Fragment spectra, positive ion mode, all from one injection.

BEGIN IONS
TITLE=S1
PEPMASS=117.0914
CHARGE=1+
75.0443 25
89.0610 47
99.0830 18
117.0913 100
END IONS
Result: Ion C6H13O2+, likely [M+H]+ of C6H12O2; structure open. Likely class: Fatty Acyls. RT = 3.6 min.
Peak formulas, by exact mass: 75.0443 C3H7O2+ (C3H6 lost) | 89.0610 C4H9O2+ (C2H4 lost) | 117.0913 C6H13O2+ precursor
Chance of each structure for C6H12O2 [M+H]+: hexanoate, CCCCCC(=O)O, p=0.37 | 4-Methylvaleric acid, CC(C)CCC(=O)O, p=0.07 | 2-Methylvaleric Acid, CCCC(C)C(=O)O, p=0.04 | 2,2-dimethylbutyric acid, CCC(C)(C)C(=O)O, p=0.03 | 2-ethylbutyric acid, CCC(CC)C(=O)O, p=0.03 | something else, p=0.46

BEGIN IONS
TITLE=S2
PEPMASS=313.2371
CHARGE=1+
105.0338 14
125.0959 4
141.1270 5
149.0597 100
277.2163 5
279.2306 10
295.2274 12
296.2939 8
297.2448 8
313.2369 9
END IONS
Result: The ion is C18H33O4+. RT = 6.0 min.
Peak formulas, by exact mass: 105.0338 C7H5O+ | 125.0959 C8H13O+ | 141.1270 C9H17O+ | 149.0597 C9H9O2+ | 277.2163 C18H29O2+ (2 H2O lost) | 295.2274 C18H31O3+ (H2O lost) | 313.2369 C18H33O4+ precursor

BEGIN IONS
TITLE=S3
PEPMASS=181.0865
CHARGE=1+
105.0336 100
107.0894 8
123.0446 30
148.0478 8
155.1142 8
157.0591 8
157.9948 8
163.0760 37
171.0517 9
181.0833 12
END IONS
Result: Ion C10H13O3+, likely [M+H]+ of C10H12O3; structure open. RT = 3.6 min.
Peak formulas, by exact mass: 105.0336 C7H5O+ (C3H8O2 lost) | 123.0446 C7H7O2+ (C3H6O lost) | 163.0760 C10H11O2+ (H2O lost)
Chance of each structure for C10H12O3 [M+H]+: 2-hydroxypropyl benzoate, CC(O)COC(=O)c1ccccc1, p=0.32 | 1-hydroxypropan-2-yl benzoate, CC(CO)OC(=O)c1ccccc1, p=0.06 | something else, p=0.62

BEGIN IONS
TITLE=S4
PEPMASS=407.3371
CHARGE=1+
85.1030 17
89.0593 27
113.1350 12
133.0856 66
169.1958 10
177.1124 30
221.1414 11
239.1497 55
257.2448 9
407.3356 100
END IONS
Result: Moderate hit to Laureth-5, CCCCCCCCCCCCOCCOCCOCCOCCOCCO; C22H46O6 as [M+H]+. The formula is firmer than the structure. Chain, branch and double-bond positions are not determined. (Organic oxygen compounds > Organooxygen compounds). RT = 6.5 min.
Peak formulas, by exact mass: 169.1958 C12H25+ | 239.1497 C10H23O6+ | 407.3356 C22H47O6+ precursor

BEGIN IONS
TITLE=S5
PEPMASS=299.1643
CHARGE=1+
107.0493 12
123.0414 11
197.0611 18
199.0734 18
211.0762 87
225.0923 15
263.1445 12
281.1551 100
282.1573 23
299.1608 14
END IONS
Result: Ion C19H23O3+, likely [M+H]+ of C19H22O3; structure open. RT = 3.7 min.
Peak formulas, by exact mass: 107.0493 C7H7O+ | 197.0611 C13H9O2+ | 211.0762 C14H11O2+ (C5H12O lost) | 225.0923 C15H13O2+ (C4H10O lost) | 263.1445 C19H19O+ (2 H2O lost) | 281.1551 C19H21O2+ (H2O lost)
Chance of each structure for C19H22O3 [M+H]+: Acerogenin B, Oc1ccc2cc1Oc1ccc(cc1)CCCCC(O)CC2, p=0.10 | Oc1ccc2cc1-c1cc(ccc1O)CCC(O)CCCC2, p=0.07 | acerogenin A, Oc1ccc2cc1Oc1ccc(cc1)CCC(O)CCCC2, p=0.06 | something else, p=0.77

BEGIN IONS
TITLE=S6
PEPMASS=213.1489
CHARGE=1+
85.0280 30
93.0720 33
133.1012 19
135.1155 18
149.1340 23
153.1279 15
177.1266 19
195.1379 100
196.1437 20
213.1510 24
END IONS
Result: The ion is C12H21O3+. RT = 4.2 min.
Peak formulas, by exact mass: 85.0280 C4H5O2+ | 133.1012 C10H13+ (C2H8O3 lost) | 135.1155 C10H15+ (C2H6O3 lost) | 149.1340 C11H17+ (CH2O2 + H2O lost) | 153.1279 C10H17O+ (C2H4O2 lost) | 177.1266 C12H17O+ (2 H2O lost) | 195.1379 C12H19O2+ (H2O lost) | 213.1510 C12H21O3+ precursor
Chance of each structure for C12H20O3 [M+H]+: Dihydrojasmonic Acid, CCCCCC1C(=O)CCC1CC(=O)O, p=0.07 | Herbarumin III, CCCC1CC(O)C=CCCCC(=O)O1, p=0.03 | something else, p=0.90

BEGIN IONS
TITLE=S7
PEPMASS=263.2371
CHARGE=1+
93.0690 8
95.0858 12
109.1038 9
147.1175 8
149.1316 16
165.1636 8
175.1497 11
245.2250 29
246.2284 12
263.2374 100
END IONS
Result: The ion is C18H31O+. RT = 6.3 min.
Peak formulas, by exact mass: 93.0690 C7H9+ | 95.0858 C7H11+ | 147.1175 C11H15+ | 149.1316 C11H17+ | 165.1636 C12H21+ (C6H10O lost) | 175.1497 C13H19+ (C5H12O lost) | 245.2250 C18H29+ (H2O lost) | 263.2374 C18H31O+ precursor

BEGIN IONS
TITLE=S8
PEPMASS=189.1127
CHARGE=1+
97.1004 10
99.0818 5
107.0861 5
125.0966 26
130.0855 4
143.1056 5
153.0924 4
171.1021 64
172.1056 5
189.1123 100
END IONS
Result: [M+H]+ of Azelaic acid (C9H16O4); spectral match. C(=O)(O)CCCCCCCC(=O)O Shorthand FA 9:1;O2. (Lipids and lipid-like molecules / Fatty Acyls). RT = 3.3 min.
Peak formulas, by exact mass: 97.1004 C7H13+ (C2H4O4 lost) | 107.0861 C8H11+ (CH6O4 lost) | 125.0966 C8H13O+ (CH2O2 + H2O lost) | 143.1056 C8H15O2+ (CH2O2 lost) | 153.0924 C9H13O2+ (2 H2O lost) | 171.1021 C9H15O3+ (H2O lost) | 189.1123 C9H17O4+ precursor

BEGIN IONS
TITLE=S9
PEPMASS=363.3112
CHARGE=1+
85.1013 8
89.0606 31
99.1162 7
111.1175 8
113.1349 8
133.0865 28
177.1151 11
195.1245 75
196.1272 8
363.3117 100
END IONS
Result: Formula C20H42O5, ion [M+H]+. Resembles 3,6,9,12-Tetraoxatetracosan-1-ol (CCCCCCCCCCCCOCCOCCOCCOCCO) but not peak for peak; possibly an isomer. Branching and double-bond position are not determined by this spectrum. RT = 6.5 min.
Peak formulas, by exact mass: 195.1245 C8H19O5+ | 363.3117 C20H43O5+ precursor

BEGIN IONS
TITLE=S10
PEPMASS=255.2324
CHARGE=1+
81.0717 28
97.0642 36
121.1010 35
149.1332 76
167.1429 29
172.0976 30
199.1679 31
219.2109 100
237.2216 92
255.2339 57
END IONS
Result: The ion is C16H31O2+. RT = 7.3 min.
Peak formulas, by exact mass: 97.0642 C6H9O+ | 121.1010 C9H13+ | 167.1429 C11H19O+ (C5H12O lost) | 199.1679 C12H23O2+ (C4H8 lost) | 219.2109 C16H27+ (2 H2O lost) | 237.2216 C16H29O+ (H2O lost) | 255.2339 C16H31O2+ precursor

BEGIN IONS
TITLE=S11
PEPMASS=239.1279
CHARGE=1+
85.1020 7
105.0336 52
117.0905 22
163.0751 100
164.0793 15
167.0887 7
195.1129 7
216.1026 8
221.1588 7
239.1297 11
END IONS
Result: Ion C13H19O4+, likely [M+H]+ of C13H18O4; structure open. Likely class: Benzene and substituted derivatives. RT = 4.9 min.
Peak formulas, by exact mass: 85.1020 C6H13+ | 105.0336 C7H5O+ | 117.0905 C6H13O2+ | 163.0751 C10H11O2+ (C3H8O2 lost) | 239.1297 C13H19O4+ precursor
Chance of each structure for C13H18O4 [M+H]+: 1-(2-hydroxypropoxy)propan-2-yl benzoate, CC(O)COCC(C)OC(=O)c1ccccc1, p=0.38 | 1-(1-hydroxypropan-2-yloxy)propan-2-yl benzoate, CC(CO)OCC(C)OC(=O)c1ccccc1, p=0.13 | 2-(2-hydroxypropoxy)propyl benzoate, CC(O)COC(C)COC(=O)c1ccccc1, p=0.03 | something else, p=0.46

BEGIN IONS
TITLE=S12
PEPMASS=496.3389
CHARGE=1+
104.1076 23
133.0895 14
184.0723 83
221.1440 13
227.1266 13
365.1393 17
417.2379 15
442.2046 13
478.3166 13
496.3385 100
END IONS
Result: lysophosphatidylcholine; LPC 16:0; C24H50NO7P; [M+H]+. The spectrum gives chain length, not branching or attachment site. RT = 6.0 min.
Peak formulas, by exact mass: 104.1076 C5H14NO+ | 184.0723 C5H15NO4P+ | 227.1266 C12H19O4+ | 496.3385 C24H51NO7P+ precursor

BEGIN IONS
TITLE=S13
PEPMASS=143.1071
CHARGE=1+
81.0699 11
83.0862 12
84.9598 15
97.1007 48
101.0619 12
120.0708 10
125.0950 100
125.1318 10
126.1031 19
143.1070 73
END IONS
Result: Ion C8H15O2+, likely [M+H]+ of C8H14O2; structure open. Likely class: Lactones. RT = 3.5 min.
Peak formulas, by exact mass: 81.0699 C6H9+ (C2H6O2 lost) | 83.0862 C6H11+ (C2H4O2 lost) | 97.1007 C7H13+ (CH2O2 lost) | 125.0950 C8H13O+ (H2O lost) | 143.1070 C8H15O2+ precursor
Chance of each structure for C8H14O2 [M+H]+: CCCC1CCCC(=O)O1, p=0.20 | gamma-Octanolactone, CCCCC1CCC(=O)O1, p=0.12 | something else, p=0.68

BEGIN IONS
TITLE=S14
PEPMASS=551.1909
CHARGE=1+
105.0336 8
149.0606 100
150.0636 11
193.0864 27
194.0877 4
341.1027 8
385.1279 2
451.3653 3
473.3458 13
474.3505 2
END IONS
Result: Ion C30H31O10+, likely [M+H]+ of C30H30O10; structure open. Likely class: Benzene and substituted derivatives. RT = 6.1 min.
Peak formulas, by exact mass: 105.0336 C7H5O+ | 149.0606 C9H9O2+ | 193.0864 C11H13O3+ | 341.1027 C19H17O6+
Chance of each structure for C30H30O10 [M+H]+: O=C(OCCOCCOC(=O)c1ccccc1C(=O)OCCOCCOC(=O)c1ccccc1)c1ccccc1 (in silico), p=0.22 | something else, p=0.78

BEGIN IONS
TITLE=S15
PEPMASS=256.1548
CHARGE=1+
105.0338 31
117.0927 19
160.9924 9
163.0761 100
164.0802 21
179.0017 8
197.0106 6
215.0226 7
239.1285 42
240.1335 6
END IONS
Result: Ion C13H22NO4+, likely [M+NH4]+ of C13H18O4; structure open. Likely class: Benzene and substituted derivatives. RT = 4.2 min.
Peak formulas, by exact mass: 105.0338 C7H5O+ | 117.0927 C6H13O2+ | 163.0761 C10H11O2+ (C3H11NO2 lost) | 239.1285 C13H19O4+ (NH3 lost)
Chance of each structure for C13H18O4 [M+NH4]+: 1-(2-hydroxypropoxy)propan-2-yl benzoate, CC(O)COCC(C)OC(=O)c1ccccc1, p=0.28 | 1-(1-hydroxypropan-2-yloxy)propan-2-yl benzoate, CC(CO)OCC(C)OC(=O)c1ccccc1, p=0.09 | 2-(2-hydroxypropoxy)propyl benzoate, CC(O)COC(C)COC(=O)c1ccccc1, p=0.07 | 2-(1-hydroxypropan-2-yloxy)propyl benzoate, CC(CO)OC(C)COC(=O)c1ccccc1, p=0.03 | something else, p=0.53

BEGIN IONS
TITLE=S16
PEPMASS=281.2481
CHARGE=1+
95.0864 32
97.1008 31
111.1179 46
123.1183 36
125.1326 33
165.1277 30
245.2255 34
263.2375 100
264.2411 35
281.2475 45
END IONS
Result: The ion is C18H33O2+. Likely class: Fatty Acyls. RT = 6.9 min.
Peak formulas, by exact mass: 95.0864 C7H11+ | 97.1008 C7H13+ | 111.1179 C8H15+ | 123.1183 C9H15+ | 125.1326 C9H17+ | 165.1277 C11H17O+ | 245.2255 C18H29+ (2 H2O lost) | 263.2375 C18H31O+ (H2O lost) | 281.2475 C18H33O2+ precursor

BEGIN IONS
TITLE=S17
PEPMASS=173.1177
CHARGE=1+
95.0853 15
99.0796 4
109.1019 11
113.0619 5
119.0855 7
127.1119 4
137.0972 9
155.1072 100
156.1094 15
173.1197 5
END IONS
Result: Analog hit: delta-Decalactone | CCCCCC1CCCC(=O)O1 | [M+H]+ | delta +1.9793 | +O -CH2. So [M+H]+ of C9H16O3. The scaffold is a hypothesis. RT = 3.8 min.
Peak formulas, by exact mass: 95.0853 C7H11+ (C2H6O3 lost) | 109.1019 C8H13+ (CH2O2 + H2O lost) | 127.1119 C8H15O+ (CH2O2 lost) | 137.0972 C9H13O+ (2 H2O lost) | 155.1072 C9H15O2+ (H2O lost)

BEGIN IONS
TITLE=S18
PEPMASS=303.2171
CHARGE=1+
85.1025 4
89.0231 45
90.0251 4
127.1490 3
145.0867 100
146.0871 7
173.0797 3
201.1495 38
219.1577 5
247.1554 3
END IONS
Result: Ion C16H31O5+, likely [M+H]+ of C16H30O5; structure open. Likely class: Fatty Acyls. RT = 7.0 min.
Peak formulas, by exact mass: 89.0231 C3H5O3+ | 145.0867 C7H13O3+ | 201.1495 C11H21O3+ | 219.1577 C11H23O4+ (C5H8O lost)
Chance of each structure for C16H30O5 [M+H]+: dibutyl 2-butoxybutanedioate, CCCCOC(=O)CC(OCCCC)C(=O)OCCCC, p=0.50 | bis(2-methylpropyl) 2-(2-methylpropoxy)butanedioate, CC(C)COC(=O)CC(OCC(C)C)C(=O)OCC(C)C, p=0.15 | something else, p=0.35

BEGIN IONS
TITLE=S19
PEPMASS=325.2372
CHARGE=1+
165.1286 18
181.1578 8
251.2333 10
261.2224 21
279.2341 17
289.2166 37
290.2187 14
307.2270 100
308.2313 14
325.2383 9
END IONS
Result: Ion C19H33O4+, likely [M+H]+ of C19H32O4; structure open. RT = 5.8 min.
Peak formulas, by exact mass: 165.1286 C11H17O+ | 181.1578 C12H21O+ | 261.2224 C18H29O+ (CH2O2 + H2O lost) | 279.2341 C18H31O2+ (CH2O2 lost) | 289.2166 C19H29O2+ (2 H2O lost) | 307.2270 C19H31O3+ (H2O lost) | 325.2383 C19H33O4+ precursor

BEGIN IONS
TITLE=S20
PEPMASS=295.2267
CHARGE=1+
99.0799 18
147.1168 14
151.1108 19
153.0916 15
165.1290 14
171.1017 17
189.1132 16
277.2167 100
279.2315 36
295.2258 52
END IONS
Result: The ion is C18H31O3+. RT = 5.4 min.
Peak formulas, by exact mass: 99.0799 C6H11O+ | 147.1168 C11H15+ | 151.1108 C10H15O+ | 153.0916 C9H13O2+ | 165.1290 C11H17O+ | 171.1017 C9H15O3+ | 277.2167 C18H29O2+ (H2O lost) | 295.2258 C18H31O3+ precursor

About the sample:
Species: Homo sapiens
Mass spectrometer: maXis (Bruker Daltonics maXis series)
Preparation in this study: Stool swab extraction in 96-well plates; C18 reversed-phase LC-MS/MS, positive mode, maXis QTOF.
Sample metadata: material: human stool
Title: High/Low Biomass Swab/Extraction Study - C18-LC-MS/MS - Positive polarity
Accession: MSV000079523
